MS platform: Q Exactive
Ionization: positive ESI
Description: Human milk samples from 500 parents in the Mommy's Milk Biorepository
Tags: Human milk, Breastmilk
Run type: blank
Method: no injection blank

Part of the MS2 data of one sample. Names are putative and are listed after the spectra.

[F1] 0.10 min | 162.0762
116.0708 100.0 (C5H10NO2+ (CH2O2 lost)); 134.0812 94.1 (C5H12NO3+ (CO lost)); 144.0656 83.5 (C6H10NO3+ (H2O lost)); 85.0286 79.8 (C4H5O2+ (C2H7NO2 lost)); 162.0762 58.7 (C6H12NO4+ (precursor)); 99.0441 52.1 (C5H7O2+ (CH5NO2 lost)); 69.0339 50.0 (C4H5O+ (C2H7NO3 lost)); 117.0547 49.8 (C5H9O3+ (CH3NO lost)); 74.0604 47.2 (C3H8NO+ (C3H4O3 lost)); 61.0288 42.2 (C2H5O2+); 60.0449 32.1 (C2H6NO+); 97.0285 30.6 (C5H5O2+ (CH7NO2 lost)); 96.0444 29.1 (C5H6NO+ (CH6O3 lost)); 73.0287 29.1 (C3H5O2+ (C3H7NO2 lost)); 86.0239 23.9 (C3H4NO2+ (C3H8O2 lost)); 126.0551 21.0 (C6H8NO2+ (2 H2O lost)); 98.0601 20.8 (C5H8NO+ (CH2O2 + H2O lost)); 72.0447 20.0 (C3H6NO+ (C3H6O3 lost)); 84.9599 18.8; 57.0340 16.0 (C3H5O+); 84.0447 15.8 (C4H6NO+ (C2H6O3 lost)); 91.0391 15.3 (C3H7O3+ (C3H5NO lost)); 136.0757 15.2; 75.0443 15.1 (C3H7O2+ (C3H5NO2 lost)); 71.0495 14.5 (C4H7O+ (C2H5NO3 lost)); 55.0548 12.8 (C4H7+); 145.0762 11.7; 116.9721 11.4
[F2] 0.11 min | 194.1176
194.1177 100.0 (C11H16NO2+ (precursor)); 135.0441 49.9 (C8H7O2+ (C3H9N lost)); 58.0656 22.4 (C3H8N+); 89.0598 19.2; 176.0706 15.7; 80.0497 14.9 (C5H6N+); 98.0602 12.7 (C5H8NO+ (C6H8O lost)); 149.0598 11.5 (C9H9O2+ (C2H7N lost)); 148.0757 10.6 (C9H10NO+ (C2H6O lost)); 149.0713 9.5; 178.0862 8.9 (C10H12NO2+ (CH4 lost)); 166.0867 7.7 (C9H12NO2+ (C2H4 lost)); 68.0498 7.6 (C4H6N+); 150.0915 7.0 (C9H12NO+ (C2H4O lost)); 177.0912 6.8 (C11H13O2+ (NH3 lost)); 84.0809 6.5 (C5H10N+); 81.0335 6.2 (C5H5O+); 71.0496 5.6 (C4H7O+); 134.0600 5.5 (C8H8NO+ (C3H8O lost)); 179.1078 5.4; 121.0650 5.4 (C8H9O+ (C3H7NO lost)); 185.0107 5.3; 73.0286 5.2 (C3H5O2+); 131.9510 5.1; 129.0559 5.1; 152.0705 5.0 (C8H10NO2+ (C3H6 lost)); 107.0856 4.9 (C8H11+ (C3H5NO2 lost)); 81.8984 4.5
[F3] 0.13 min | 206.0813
81.0337 100.0 (C5H5O+); 206.0812 55.9 (C11H12NO3+ (precursor)); 188.0707 32.9 (C11H10NO2+ (H2O lost)); 80.0497 31.1 (C5H6N+); 187.0867 24.5; 110.0601 20.2 (C6H8NO+ (C5H4O2 lost)); 160.0759 17.5 (C10H10NO+ (CH2O2 lost)); 189.1022 15.8; 190.0865 15.5; 162.0914 13.3 (C10H12NO+ (CO2 lost)); 178.0863 11.8 (C10H12NO2+ (CO lost)); 146.0602 9.6 (C9H8NO+ (C2H4O2 lost)); 111.0443 9.0 (C6H7O2+ (C5H5NO lost)); 85.0287 8.9 (C4H5O2+); 149.0599 8.7 (C9H9O2+ (C2H3NO lost)); 108.0446 8.5 (C6H6NO+ (C5H6O2 lost)); 180.1025 8.3; 124.0393 8.3 (C6H6NO2+ (C5H6O lost)); 162.0550 8.1 (C9H8NO2+ (C2H4O lost)); 133.0654 7.8 (C9H9O+ (C2H3NO2 lost)); 73.0651 7.8; 80.9480 7.8; 189.0545 7.8 (C11H9O3+ (NH3 lost)); 198.0312 7.4; 121.0244 6.9; 84.9598 6.1; 138.0550 5.9 (C7H8NO2+ (C4H4O lost)); 161.0967 5.8
[F4] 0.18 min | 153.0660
108.0445 100.0 (C6H6NO+ (CH3NO lost)); 126.0551 67.5 (C6H8NO2+ (HCN lost)); 125.0711 32.8 (C6H9N2O+ (CO lost)); 136.0759 21.1; 80.0498 18.3 (C5H6N+ (C2H3NO2 lost)); 107.0605 12.6 (C6H7N2+ (CH2O2 lost)); 153.0661 11.1 (C7H9N2O2+ (precursor)); 81.0337 10.9 (C5H5O+ (C2H4N2O lost)); 108.0808 10.6; 59.0735 9.8; 58.0657 9.4; 68.0499 6.8 (C4H6N+ (C3H3NO2 lost)); 130.0170 6.8; 96.0809 6.0; 109.0286 5.6 (C6H5O2+ (CH4N2 lost)); 135.0918 4.9; 102.0220 4.7; 98.0601 3.9; 109.0478 3.6; 83.0493 3.6; 110.0602 3.6; 135.0554 2.8; 136.0395 2.7; 134.0603 2.7; 112.0759 2.7; 124.0758 2.7; 129.0204 2.5; 95.0493 2.1
[F5] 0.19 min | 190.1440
109.1014 100.0 (C8H13+ (CH7NO3 lost)); 108.0443 75.8; 96.0445 75.5; 173.1174 73.5 (C9H17O3+ (NH3 lost)); 94.0652 65.8; 85.0286 61.8 (C4H5O2+); 155.1065 58.1 (C9H15O2+ (H2O + NH3 lost)); 81.0337 51.3 (C5H5O+); 173.0712 51.3; 118.0862 51.0; 88.0758 46.6; 144.0657 44.5; 67.0546 43.6 (C5H7+); 146.0602 42.4; 164.0707 42.4; 172.0971 39.1; 127.0754 37.2 (C7H11O2+ (C2H9NO lost)); 80.0497 34.0; 116.0704 33.3; 69.0703 31.0 (C5H9+); 97.0285 30.5 (C5H5O2+ (C4H15NO lost)); 73.0287 30.3 (C3H5O2+); 126.0552 30.1; 122.0603 30.0; 173.1077 29.8; 98.0599 29.8; 149.0710 29.2; 124.0394 29.2
[F6] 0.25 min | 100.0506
73.0400 100.0 (C2H5N2O+ (HCN lost)); 100.0506 54.5 (C3H6N3O+ (precursor)); 57.0453 15.6 (C2H5N2+ (HNCO lost)); 55.0548 14.4; 83.0494 13.1; 83.0242 10.0 (C3H3N2O+ (NH3 lost)); 88.0044 7.1; 82.0654 6.0; 60.0449 4.5 (C2H6NO+ (CN2 lost)); 89.0021 4.5; 71.0495 4.1; 72.0812 4.0; 56.0137 4.0; 97.0097 3.6; 69.0339 3.3; 59.0609 3.0; 79.0181 3.0; 72.0560 2.9; 72.0448 2.8; 58.0657 2.7; 56.9653 2.4; 59.0496 2.2; 74.0433 2.1
[F7] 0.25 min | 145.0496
99.0442 100.0 (C5H7O2+ (CH2O2 lost)); 127.0391 26.8 (C6H7O3+ (H2O lost)); 100.1122 26.8; 84.9599 24.4; 71.0495 24.4 (C4H7O+ (C2H2O3 lost)); 145.0497 22.4 (C6H9O4+ (precursor)); 85.0286 19.7 (C4H5O2+ (C2H4O2 lost)); 98.0602 16.9; 81.0337 13.3 (C5H5O+ (CH2O2 + H2O lost)); 57.0340 9.2 (C3H5O+ (C3H4O3 lost)); 84.0446 9.0; 118.9675 7.7; 59.9410 6.9; 126.0551 6.8; 100.0475 6.0; 83.0494 6.0 (C5H7O+ (CH2O3 lost)); 55.0548 5.8 (C4H7+ (C2H2O4 lost)); 100.0758 5.5; 96.0445 5.1; 69.0338 5.0 (C4H5O+ (C2H4O3 lost)); 115.9541 5.0; 53.0392 4.7 (C4H5+ (C2H4O4 lost)); 109.0287 4.5 (C6H5O2+ (2 H2O lost)); 132.9569 4.0; 102.9703 4.0; 102.0550 3.5; 97.0284 3.4; 101.1155 3.3
[F8] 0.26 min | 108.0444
108.0445 100.0 (C6H6NO+ (precursor)); 80.0497 69.9 (C5H6N+ (CO lost)); 81.0337 32.3 (C5H5O+ (HCN lost)); 53.0392 19.2 (C4H5+ (C2HNO lost)); 82.0654 8.8; 96.0444 8.2; 68.0135 5.3 (C3H2NO+ (C3H4 lost)); 55.0184 4.4 (C3H3O+ (C3H3N lost)); 67.0546 3.1; 100.0245 2.9; 105.0034 2.5; 87.0042 2.4; 81.0701 2.3; 68.0499 2.0; 68.9825 1.5
[F9] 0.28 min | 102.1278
102.1278 100.0 (C6H16N+ (precursor)); 74.0968 13.2 (C4H12N+ (C2H4 lost)); 60.0449 10.7; 58.0656 5.1 (C3H8N+ (C3H8 lost)); 84.0810 2.0; 85.0286 1.9; 72.0811 1.8 (C4H10N+ (C2H6 lost)); 84.9598 1.8; 74.0604 1.7; 56.0500 1.4; 57.0704 1.1 (C4H9+ (C2H7N lost)); 84.0445 1.0; 97.0077 0.9; 56.9653 0.9; 57.0341 0.8; 75.1001 0.7; 85.0650 0.6
[F10] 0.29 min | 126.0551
126.0550 100.0 (C6H8NO2+ (precursor)); 108.0444 74.7 (C6H6NO+ (H2O lost)); 84.9599 25.1; 109.0285 16.0 (C6H5O2+ (NH3 lost)); 80.0497 10.2 (C5H6N+ (CH2O2 lost)); 81.0337 9.6 (C5H5O+ (CH3NO lost)); 109.0478 5.2; 107.0605 2.2; 102.9703 1.9; 98.0602 1.8
[F11] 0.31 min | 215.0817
81.0337 100.0 (C5H5O+); 215.0817 60.1 (C12H11N2O2+ (precursor)); 80.0497 58.8 (C5H6N+); 188.0708 14.6 (C11H10NO2+ (HCN lost)); 175.0868 13.1; 155.0703 12.2; 173.0810 9.9; 95.0856 9.4; 199.0872 7.4; 111.0441 7.4 (C6H7O2+); 80.9482 7.3; 108.0443 7.0 (C6H6NO+); 109.1012 6.3; 181.0860 6.0; 197.0712 5.3 (C12H9N2O+ (H2O lost)); 160.0758 5.1 (C10H10NO+ (C2HNO lost)); 186.0788 5.0; 81.0700 4.6; 187.0868 4.6 (C11H11N2O+ (CO lost)); 100.1123 4.6; 137.0708 4.4; 197.1177 4.4; 94.0651 4.3 (C6H8N+); 57.0704 4.2; 126.0553 3.9; 94.1288 3.8; 119.0855 3.8; 84.9597 3.8
[F12] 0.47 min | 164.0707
164.0707 100.0 (C9H10NO2+ (precursor)); 136.0758 25.4 (C8H10NO+ (CO lost)); 85.0285 24.8 (C4H5O2+ (C5H5N lost)); 117.0547 19.7; 73.0287 19.2 (C3H5O2+ (C6H5N lost)); 129.0546 18.5; 122.0600 18.1 (C7H8NO+ (C2H2O lost)); 123.0552 15.7; 75.0444 13.6 (C3H7O2+ (C6H3N lost)); 61.0289 12.4 (C2H5O2+); 69.0340 10.1 (C4H5O+ (C5H5NO lost)); 147.0558 10.1; 119.0605 10.0; 83.0492 10.0 (C5H7O+ (C4H3NO lost)); 94.0652 9.9 (C6H8N+ (C3H2O2 lost)); 108.0443 8.9 (C6H6NO+ (C3H4O lost)); 57.0340 8.7 (C3H5O+); 147.0807 8.3; 102.9288 7.5; 97.0286 7.3 (C5H5O2+ (C4H5N lost)); 99.0443 7.1 (C5H7O2+ (C4H3N lost)); 110.0600 6.6 (C6H8NO+ (C3H2O lost)); 92.9484 6.2; 55.9350 5.6; 56.9898 4.9
[F13] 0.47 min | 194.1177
194.1177 100.0 (C11H16NO2+ (precursor)); 135.0440 43.7 (C8H7O2+ (C3H9N lost)); 58.0657 14.2 (C3H8N+); 176.0708 12.8; 89.0598 9.9; 80.0496 7.2 (C5H6N+); 149.9616 6.6; 152.0708 6.2 (C8H10NO2+ (C3H6 lost)); 149.0600 5.2 (C9H9O2+ (C2H7N lost)); 176.1071 5.1 (C11H14NO+ (H2O lost)); 98.0602 4.8 (C5H8NO+ (C6H8O lost)); 134.0599 4.6 (C8H8NO+ (C3H8O lost)); 81.0702 4.4 (C6H9+); 172.9780 4.3; 96.0444 4.3 (C5H6NO+ (C6H10O lost)); 81.0337 4.1 (C5H5O+); 125.9641 3.9; 83.0494 3.8 (C5H7O+); 95.0491 3.7 (C6H7O+ (C5H9NO lost)); 91.0543 3.6 (C7H7+); 55.0549 3.5 (C4H7+); 166.0858 3.5 (C9H12NO2+ (C2H4 lost)); 175.8929 3.4; 136.0472 3.3; 93.0702 3.2 (C7H9+); 152.1071 3.1 (C9H14NO+ (C2H2O lost)); 90.1073 2.9; 138.0921 2.9 (C8H12NO+ (C3H4O lost))
[F14] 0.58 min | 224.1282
224.1283 100.0 (C12H18NO3+ (precursor)); 93.0699 33.4 (C7H9+); 165.0547 28.2 (C9H9O3+ (C3H9N lost)); 200.9725 20.8; 121.0649 18.5 (C8H9O+); 155.9749 17.8; 79.0545 14.5 (C6H7+); 58.0657 14.0 (C3H8N+); 81.0337 13.6 (C5H5O+); 177.9566 11.8; 137.9640 11.7; 156.9828 10.8; 206.0812 9.2; 127.0390 8.9 (C6H7O3+ (C6H11N lost)); 178.0867 8.8 (C10H12NO2+ (C2H6O lost)); 149.0233 8.3; 60.0813 8.1 (C3H10N+); 152.0473 7.9 (C8H8O3+•); 95.0492 7.5 (C6H7O+); 179.1066 6.4 (C11H15O2+ (CH3NO lost)); 108.0445 6.1 (C6H6NO+); 164.0708 5.8 (C9H10NO2+ (C3H8O lost)); 159.9464 5.5; 207.1130 5.3; 188.0705 5.3; 81.0701 5.2 (C6H9+); 135.1174 5.2 (C10H15+ (C2H3NO3 lost)); 162.0552 5.2 (C9H8NO2+ (C3H10O lost))
[F15] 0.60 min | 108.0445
108.0444 100.0 (C6H6NO+ (precursor)); 80.0497 65.4 (C5H6N+ (CO lost)); 81.0337 27.7 (C5H5O+ (HCN lost)); 53.0392 24.3 (C4H5+ (C2HNO lost)); 82.0654 9.9; 96.0444 9.7; 68.0135 6.4 (C3H2NO+ (C3H4 lost)); 55.0184 5.3 (C3H3O+ (C3H3N lost)); 81.0530 4.8; 105.0034 3.5; 67.0546 3.3; 68.0499 2.3; 100.0243 2.3; 87.0042 2.2; 81.0701 2.1; 86.0066 2.0; 86.9929 2.0; 79.0546 1.5; 82.0371 1.5
[F16] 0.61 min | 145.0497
99.0441 100.0 (C5H7O2+ (CH2O2 lost)); 84.9599 35.6; 127.0391 30.8 (C6H7O3+ (H2O lost)); 71.0495 30.1 (C4H7O+ (C2H2O3 lost)); 100.1122 24.4; 145.0497 20.2 (C6H9O4+ (precursor)); 98.0602 18.9; 85.0286 16.7 (C4H5O2+ (C2H4O2 lost)); 81.0337 14.7 (C5H5O+ (CH2O2 + H2O lost)); 84.0446 10.8; 126.0550 9.1; 57.0340 7.2 (C3H5O+ (C3H4O3 lost)); 100.0758 7.0; 128.0705 5.8; 109.0285 5.7 (C6H5O2+ (2 H2O lost)); 121.9663 5.5; 70.0655 5.4; 69.0339 5.2 (C4H5O+ (C2H4O3 lost)); 55.0548 4.9 (C4H7+ (C2H2O4 lost)); 102.9704 4.8; 53.0391 4.0; 100.0475 3.8; 81.0701 3.7; 86.0602 3.6; 102.0550 3.5; 83.0493 3.5; 96.0444 3.4; 101.0597 3.4
[F17] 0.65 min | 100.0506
73.0400 100.0 (C2H5N2O+ (HCN lost)); 100.0506 60.0 (C3H6N3O+ (precursor)); 57.0452 18.3 (C2H5N2+ (HNCO lost)); 55.0548 16.4; 83.0493 13.1; 83.0242 9.4 (C3H3N2O+ (NH3 lost)); 82.0653 6.0; 72.0447 4.8; 56.9653 4.1; 56.0137 4.0 (C2H2NO+ (CH4N2 lost)); 71.0495 3.9; 79.0181 3.6; 69.0338 3.4; 60.0449 3.3; 72.0560 2.9; 88.0043 2.7; 72.0811 2.0; 74.0433 2.0
[F18] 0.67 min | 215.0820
81.0337 100.0 (C5H5O+); 215.0817 51.9 (C12H11N2O2+ (precursor)); 80.0497 42.7 (C5H6N+); 80.9481 15.3; 175.0866 14.9; 155.0703 12.1; 188.0707 10.6 (C11H10NO2+ (HCN lost)); 94.0653 8.7 (C6H8N+); 109.1014 8.4; 95.0854 8.3; 129.0548 7.9; 189.1024 7.8; 199.0867 7.6; 83.0494 6.8 (C5H7O+); 173.0812 6.7; 67.0546 6.6 (C5H7+); 111.0440 6.2 (C6H7O2+); 88.0759 5.8; 181.1228 5.3; 81.0701 5.3; 55.0548 5.3 (C4H7+); 167.0450 5.2; 100.1119 5.1; 167.8460 4.9; 166.0501 4.8; 89.0889 4.3; 62.0819 4.0
[F19] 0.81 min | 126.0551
126.0550 100.0 (C6H8NO2+ (precursor)); 108.0444 68.7 (C6H6NO+ (H2O lost)); 84.9598 25.2; 109.0285 14.8 (C6H5O2+ (NH3 lost)); 80.0497 10.0 (C5H6N+ (CH2O2 lost)); 81.0337 9.1 (C5H5O+ (CH3NO lost)); 109.0478 4.7; 102.9703 2.6; 107.0604 2.3; 98.0601 1.6; 56.9653 1.4
[F20] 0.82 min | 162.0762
116.0708 100.0 (C5H10NO2+ (CH2O2 lost)); 144.0657 70.2 (C6H10NO3+ (H2O lost)); 134.0813 67.2 (C5H12NO3+ (CO lost)); 85.0286 54.9 (C4H5O2+ (C2H7NO2 lost)); 117.0548 50.7 (C5H9O3+ (CH3NO lost)); 162.0760 47.4 (C6H12NO4+ (precursor)); 74.0604 46.7 (C3H8NO+ (C3H4O3 lost)); 73.0288 46.1 (C3H5O2+ (C3H7NO2 lost)); 69.0339 45.8 (C4H5O+ (C2H7NO3 lost)); 61.0289 29.0 (C2H5O2+); 98.0601 28.5 (C5H8NO+ (CH2O2 + H2O lost)); 84.9599 28.0; 99.0442 27.5 (C5H7O2+ (CH5NO2 lost)); 126.0551 21.2 (C6H8NO2+ (2 H2O lost)); 97.0284 20.7 (C5H5O2+ (CH7NO2 lost)); 81.0337 20.0 (C5H5O+ (CH7NO3 lost)); 60.0449 19.7 (C2H6NO+); 96.0444 18.8 (C5H6NO+ (CH6O3 lost)); 127.0755 14.1; 72.0447 12.5 (C3H6NO+ (C3H6O3 lost)); 114.9564 12.2; 122.0602 11.4; 70.0655 11.2 (C4H8N+ (C2H4O4 lost)); 57.0339 10.4 (C3H5O+); 88.0759 9.7 (C4H10NO+ (C2H2O3 lost)); 146.0602 9.3; 87.0445 8.9 (C4H7O2+ (C2H5NO2 lost)); 135.0919 8.8
[F21] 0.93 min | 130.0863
130.0863 100.0 (C6H12NO2+ (precursor)); 84.0810 58.8 (C5H10N+ (CH2O2 lost)); 88.9527 52.6; 112.0757 48.4 (C6H10NO+ (H2O lost)); 84.0446 47.0 (C4H6NO+ (C2H6O lost)); 97.0076 40.9; 83.0493 32.1 (C5H7O+ (CH5NO lost)); 67.0546 29.6 (C5H7+ (CH5NO2 lost)); 107.9504 27.6; 89.9400 23.6; 88.0758 21.4 (C4H10NO+ (C2H2O lost)); 69.0703 20.2 (C5H9+ (CH3NO2 lost)); 85.0649 19.3 (C5H9O+ (CH3NO lost)); 113.9638 18.8; 71.9296 18.3; 57.0340 18.0 (C3H5O+ (C3H7NO lost)); 86.0602 16.6 (C4H8NO+ (C2H4O lost)); 102.0914 16.6 (C5H12NO+ (CO lost)); 55.0548 16.4 (C4H7+ (C2H5NO2 lost)); 85.0285 16.0 (C4H5O2+ (C2H7N lost)); 113.0598 15.0 (C6H9O2+ (NH3 lost)); 78.9973 14.3; 102.0219 13.8; 111.0441 13.3; 120.0237 13.0; 84.9599 12.8; 83.0857 12.8; 106.9632 12.0
[F22] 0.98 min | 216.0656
81.0337 100.0 (C5H5O+); 155.0703 41.9; 173.0809 34.4; 80.0497 27.2 (C5H6N+); 111.0442 25.7 (C6H7O2+); 175.0865 21.5; 216.0660 19.5 (C12H10NO3+ (precursor)); 188.0708 15.4 (C11H10NO2+ (CO lost)); 189.1023 13.5; 94.0652 12.7; 80.9481 12.2; 160.0758 11.4 (C10H10NO+ (C2O2 lost)); 176.0710 9.6; 199.0868 9.0; 95.0856 8.9; 129.0549 8.6; 83.0494 7.4; 93.0699 7.3; 199.0965 6.6; 81.0701 6.6; 139.0758 5.9; 55.0548 5.8; 135.1169 5.7; 82.0371 5.4; 69.0703 5.4; 101.0596 5.3; 172.0757 5.3 (C11H10NO+ (CO2 lost)); 99.0440 4.9

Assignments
F1 (162.0762): The ion is C6H12NO4+.
F2 (194.1176): The ion is C11H16NO2+.
Candidates, with the chance of each: (3-carboxyphenyl)methyl-trimethylazanium, C[N+](C)(C)Cc1cccc(C(=O)O)c1 as [M]+, p=0.21 | (4-carboxyphenyl)methyl-trimethylazanium, C[N+](C)(C)Cc1ccc(C(=O)O)cc1 as [M]+, p=0.15 | 1,3-Benzodioxolylbutanamine, CCC(N)Cc1ccc2c(c1)OCO2 as [M+H]+, p=0.08 | C[N+](C)(C)Cc1ccc2c(c1)OCO2 as [M]+ (in silico), p=0.03 | none of these, p=0.53
F3 (206.0813): The ion is C11H12NO3+.
F4 (153.0660): Ion C7H9N2O2+, likely [M+H]+ of C7H8N2O2; structure open.
F5 (190.1440): The ion is C9H20NO3+.
F6 (100.0506): Ion C3H6N3O+, likely [M+H]+ of C3H5N3O; structure open.
Candidates for C3H5N3O [M+H]+, with the chance of each: cyanomethylurea, N#CCNC(N)=O, p=0.13 | 5-amino-1H-imidazol-4-ol, Nc1[nH]cnc1O, p=0.07 | N=C1OC(=N)C1N (in silico), p=0.06 | 4-amino-1,3-dihydroimidazol-2-one, Nc1c[nH]c(=O)[nH]1, p=0.05 | 2,5-dihydro-1H-1,3,5-triazin-6-one, O=C1NC=NCN1, p=0.05 | none of these, p=0.64
F7 (145.0496): The ion is C6H9O4+.
F8 (108.0444): The ion is C6H6NO+.
Candidates, with the chance of each: 3-amino-4-hydroxycyclohexa-2,5-dien-1-one, NC1=CC(=O)C=CC1O as [M+H-H2O]+, p=0.18 | Pyridine-3-carbaldehyde, O=Cc1cccnc1 as [M+H]+, p=0.05 | none of these, p=0.77
F9 (102.1278): Ion C6H16N+, likely [M+H]+ of C6H15N; structure open. Likely class: Organonitrogen compounds.
Candidates for C6H15N [M+H]+, with the chance of each: Triethylamine, CCN(CC)CC, p=0.44 | none of these, p=0.56
F10 (126.0551): Ion C6H8NO2+, likely [M+H]+ of C6H7NO2; structure open. Likely class: Phenols.
Candidates for C6H7NO2 [M+H]+, with the chance of each: 4-aminobenzene-1,3-diol, Nc1ccc(O)cc1O, p=0.06 | 4-Aminocatechol, Nc1ccc(O)c(O)c1, p=0.06 | 3-aminobenzene-1,2-diol, Nc1cccc(O)c1O, p=0.06 | 2-aminobenzene-1,3-diol, Nc1c(O)cccc1O, p=0.05 | aminohydroquinone, Nc1cc(O)ccc1O, p=0.04 | none of these, p=0.73
F11 (215.0817): The ion is C12H11N2O2+.
F12 (164.0707): Ion C9H10NO2+, likely [M+H]+ of C9H9NO2; structure open.
Candidates for C9H9NO2 [M+H]+, with the chance of each: 4-Acetamidobenzaldehyde, CC(=O)Nc1ccc(C=O)cc1, p=0.35 | 8-methyl-3,4-dihydropyrano[2,3-c]pyridin-2-one, Cc1nccc2c1OC(=O)CC2, p=0.07 | 7-amino-4H-chromen-3-one, Nc1ccc2c(c1)OCC(=O)C2, p=0.04 | none of these, p=0.54
F13 (194.1177): The ion is C11H16NO2+.
F14 (224.1282): The ion is C12H18NO3+.
F15 (108.0445): The ion is C6H6NO+.
Candidates, with the chance of each: 3-amino-4-hydroxycyclohexa-2,5-dien-1-one, NC1=CC(=O)C=CC1O as [M+H-H2O]+, p=0.09 | Pyridine-3-carbaldehyde, O=Cc1cccnc1 as [M+H]+, p=0.05 | none of these, p=0.86
F16 (145.0497): The ion is C6H9O4+.
F17 (100.0506): Ion C3H6N3O+, likely [M+H]+ of C3H5N3O; structure open.
Candidates for C3H5N3O [M+H]+, with the chance of each: cyanomethylurea, N#CCNC(N)=O, p=0.13 | 5-amino-1H-imidazol-4-ol, Nc1[nH]cnc1O, p=0.07 | N=C1OC(=N)C1N (in silico), p=0.06 | 4-amino-1,3-dihydroimidazol-2-one, Nc1c[nH]c(=O)[nH]1, p=0.05 | 2,5-dihydro-1H-1,3,5-triazin-6-one, O=C1NC=NCN1, p=0.05 | none of these, p=0.64
F18 (215.0820): The ion is C12H11N2O2+.
F19 (126.0551): Ion C6H8NO2+, likely [M+H]+ of C6H7NO2; structure open. Likely class: Phenols.
Candidates for C6H7NO2 [M+H]+, with the chance of each: 4-aminobenzene-1,3-diol, Nc1ccc(O)cc1O, p=0.06 | 4-Aminocatechol, Nc1ccc(O)c(O)c1, p=0.06 | 3-aminobenzene-1,2-diol, Nc1cccc(O)c1O, p=0.06 | 2-aminobenzene-1,3-diol, Nc1c(O)cccc1O, p=0.05 | aminohydroquinone, Nc1cc(O)ccc1O, p=0.04 | none of these, p=0.73
F20 (162.0762): The ion is C6H12NO4+.
F21 (130.0863): The ion is C6H12NO2+.
Candidates for C6H11NO2 [M+H]+, with the chance of each: Nipecotic acid, O=C(O)C1CCCNC1, p=0.19 | Isonipecotic acid, O=C(O)C1CCNCC1, p=0.06 | 3-(hydroxymethyl)-3-methylpyrrolidin-2-one, CC1(CO)CCNC1=O, p=0.04 | none of these, p=0.71
F22 (216.0656): The ion is C12H10NO3+. This ion alone may not settle the call.
